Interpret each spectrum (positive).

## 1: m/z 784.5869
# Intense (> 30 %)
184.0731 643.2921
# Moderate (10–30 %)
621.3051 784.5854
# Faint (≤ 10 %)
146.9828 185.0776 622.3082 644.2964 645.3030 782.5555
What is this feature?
Likely formula C44H82NO8P ([M+H]+, ion C44H83NO8P+). Class: Glycerophospholipids. RT 9.7 min.
Peak formulas, by exact mass: 184.0731 C5H15NO4P+; 784.5854 C44H83NO8P+ precursor

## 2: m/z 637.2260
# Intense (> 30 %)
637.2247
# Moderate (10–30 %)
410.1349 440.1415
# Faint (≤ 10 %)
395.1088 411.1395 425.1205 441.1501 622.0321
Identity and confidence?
Likely formula C32H38O12 ([M+Na]+, ion C32H38NaO12+). Class: Furanoid lignans. RT 4.8 min.
Peak formulas, by exact mass: 395.1088 C20H20NaO7+; 440.1415 C22H25NaO8+•; 441.1501 C22H26NaO8+; 637.2247 C32H38NaO12+ precursor
Ranked candidates for C32H38O12 [M+Na]+: 0.43 buddlenol C, COc1cc(C(O)C(CO)Oc2c(OC)cc(C3OCC4C(c5cc(OC)c(O)c(OC)c5)OCC34)cc2OC)ccc1O; 0.11 COc1cc(C(O)C(OC)Oc2c(OC)cc(C3OCC4C(c5cc(OC)c(O)c(OC)c5)OCC34)cc2OC)ccc1O; 0.07 COc1cc(C2OCC3C(c4cc(OC)c(OC(CO)C(O)c5cccc(O)c5OC)c(OC)c4)OCC23)cc(OC)c1O; 0.07 COc1ccc(C(O)C(CO)Oc2c(OC)cc(C3OCC4C(c5cc(OC)c(O)c(OC)c5)OCC34)cc2OC)cc1O; 0.03 COc1cc(C(O)C(CO)Oc2c(OC)cc(C3OC(c4cc(OC)c(O)c(OC)c4)C4COCC34)cc2OC)ccc1O; 0.29 something else

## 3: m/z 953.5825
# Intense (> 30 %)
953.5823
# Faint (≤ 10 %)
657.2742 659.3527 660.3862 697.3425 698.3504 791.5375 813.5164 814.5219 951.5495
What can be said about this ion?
Not annotated. RT 9.1 min.

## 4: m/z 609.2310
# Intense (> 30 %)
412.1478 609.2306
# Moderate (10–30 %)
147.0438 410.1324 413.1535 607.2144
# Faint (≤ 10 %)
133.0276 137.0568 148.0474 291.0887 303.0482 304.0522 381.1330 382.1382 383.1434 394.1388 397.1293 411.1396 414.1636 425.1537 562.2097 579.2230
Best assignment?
Likely formula C31H38O11 ([M+Na]+, ion C31H38NaO11+). RT 4.6 min.
Peak formulas, by exact mass: 147.0438 C9H7O2+; 381.1330 C22H21O6+; 397.1293 C22H21O7+; 410.1324 C21H23NaO7+•; 411.1396 C21H24NaO7+; 412.1478 C21H25NaO7+•; 425.1537 C22H26NaO7+; 609.2306 C31H38NaO11+ precursor
Ranked candidates for C31H38O11 [M+Na]+: 0.10 COc1cc(C(O)C(CO)Oc2c(OC)cc(C3Oc4c(OC)cc(CCCO)cc4C3CO)cc2OC)ccc1O; 0.06 COc1cc(CC2COC(c3cc(OC)c(OC(CO)C(O)c4ccc(O)c(OC)c4)c(OC)c3)C2CO)ccc1O; 0.03 COc1ccc(C(O)C(CO)Oc2c(OC)cc(C3Oc4c(OC)cc(CCCO)cc4C3CO)cc2OC)cc1O; 0.81 something else

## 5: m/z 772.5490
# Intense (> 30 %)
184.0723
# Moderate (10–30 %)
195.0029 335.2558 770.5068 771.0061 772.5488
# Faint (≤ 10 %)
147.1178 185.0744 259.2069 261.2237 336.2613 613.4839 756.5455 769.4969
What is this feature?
Lipid PC 34:3;O (C42H78NO9P, [M+H]+); chains and positions are not fixed. RT 10.1 min.
Peak formulas, by exact mass: 184.0723 C5H15NO4P+; 335.2558 C21H35O3+; 772.5488 C42H79NO9P+ precursor

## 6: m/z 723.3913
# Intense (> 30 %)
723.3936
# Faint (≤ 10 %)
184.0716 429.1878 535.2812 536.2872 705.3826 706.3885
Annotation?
C43H52FN4O5+ fits the precursor and fragments; [M+H]+ of C43H51FN4O5. Structure not assigned. RT 6.4 min.
Peak formulas, by exact mass: 536.2872 C34H38N3O3+; 705.3826 C43H50FN4O4+ loss of H2O; 706.3885 C43H51FN4O4+•; 723.3936 C43H52FN4O5+ precursor

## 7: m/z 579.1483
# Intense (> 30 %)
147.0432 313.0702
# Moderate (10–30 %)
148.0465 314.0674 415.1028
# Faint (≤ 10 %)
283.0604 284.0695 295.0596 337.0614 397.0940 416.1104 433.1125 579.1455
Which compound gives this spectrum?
Likely formula C30H26O12 ([M+H]+, ion C30H27O12+). Class: Flavonoids. RT 4.7 min.
Peak formulas, by exact mass: 147.0432 C9H7O2+; 283.0604 C16H11O5+; 295.0596 C17H11O5+; 313.0702 C17H13O6+; 415.1028 C21H19O9+; 433.1125 C21H21O10+; 579.1455 C30H27O12+ precursor
Ranked candidates for C30H26O12 [M+H]+: 0.32 Vitexin 2''-O-p-coumarate, O=C(C=Cc1ccc(O)cc1)OC1C(c2c(O)cc(O)c3c(=O)cc(-c4ccc(O)cc4)oc23)OC(CO)C(O)C1O; 0.14 O=C(C=Cc1ccc(O)cc1)OCC1OC(c2c(O)cc(O)c3c(=O)cc(-c4ccc(O)cc4)oc23)C(O)C(O)C1O (in silico); 0.54 something else

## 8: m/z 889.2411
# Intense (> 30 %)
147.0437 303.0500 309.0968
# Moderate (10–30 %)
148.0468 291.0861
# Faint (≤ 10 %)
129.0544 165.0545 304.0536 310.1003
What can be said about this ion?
Putatively camelliquercetiside C (C41H44O22, [M+H]+): CC1OC(OCC2OC(Oc3c(-c4ccc(O)c(O)c4)oc4cc(O)cc(O)c4c3=O)C(OC(=O)C=Cc3ccc(O)cc3)C(OC3OCC(O)C(O)C3O)C2O)C(O)C(O)C1O A positional isomer or stereoisomer could give the same spectrum. (Flavonoids). RT 4.5 min.
Peak formulas, by exact mass: 129.0544 C6H9O3+; 147.0437 C9H7O2+; 165.0545 C9H9O3+; 291.0861 C15H15O6+; 303.0500 C15H11O7+; 309.0968 C15H17O7+

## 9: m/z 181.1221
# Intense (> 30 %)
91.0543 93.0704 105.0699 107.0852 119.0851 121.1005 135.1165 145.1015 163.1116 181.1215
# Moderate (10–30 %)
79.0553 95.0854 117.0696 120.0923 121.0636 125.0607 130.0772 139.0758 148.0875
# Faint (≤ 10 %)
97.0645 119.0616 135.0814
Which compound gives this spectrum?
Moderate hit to Dihydroactinidiolide, CC1(C)CCCC2(C)OC(=O)C=C12; C11H16O2 as [M+H]+. The formula is firmer than the structure. Belongs to Organoheterocyclic compounds > Benzofurans. RT 5.1 min.
Peak formulas, by exact mass: 91.0543 C7H7+ loss of C4H10O2; 93.0704 C7H9+ loss of C4H8O2; 95.0854 C7H11+ loss of C4H6O2; 97.0645 C6H9O+ loss of C5H8O; 105.0699 C8H9+ loss of C3H8O2; 107.0852 C8H11+ loss of C3H6O2; 117.0696 C9H9+ loss of C2H8O2; 119.0851 C9H11+ loss of C2H6O2; 120.0923 C9H12+•; 121.0636 C8H9O+ loss of C3H8O; 121.1005 C9H13+ loss of C2H4O2; 130.0772 C10H10+•; 135.1165 C10H15+ loss of CH2O2; 139.0758 C8H11O2+ loss of C3H6; 145.1015 C11H13+ loss of 2 H2O; 163.1116 C11H15O+ loss of H2O; 181.1215 C11H17O2+ precursor

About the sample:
Source given for the study: food metagenome
Acquired on: maXis
Extract: ethanol
Method: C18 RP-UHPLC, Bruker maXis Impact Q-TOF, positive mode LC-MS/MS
Material: food and beverage
Project: Global Foodomics dataset 3500
MassIVE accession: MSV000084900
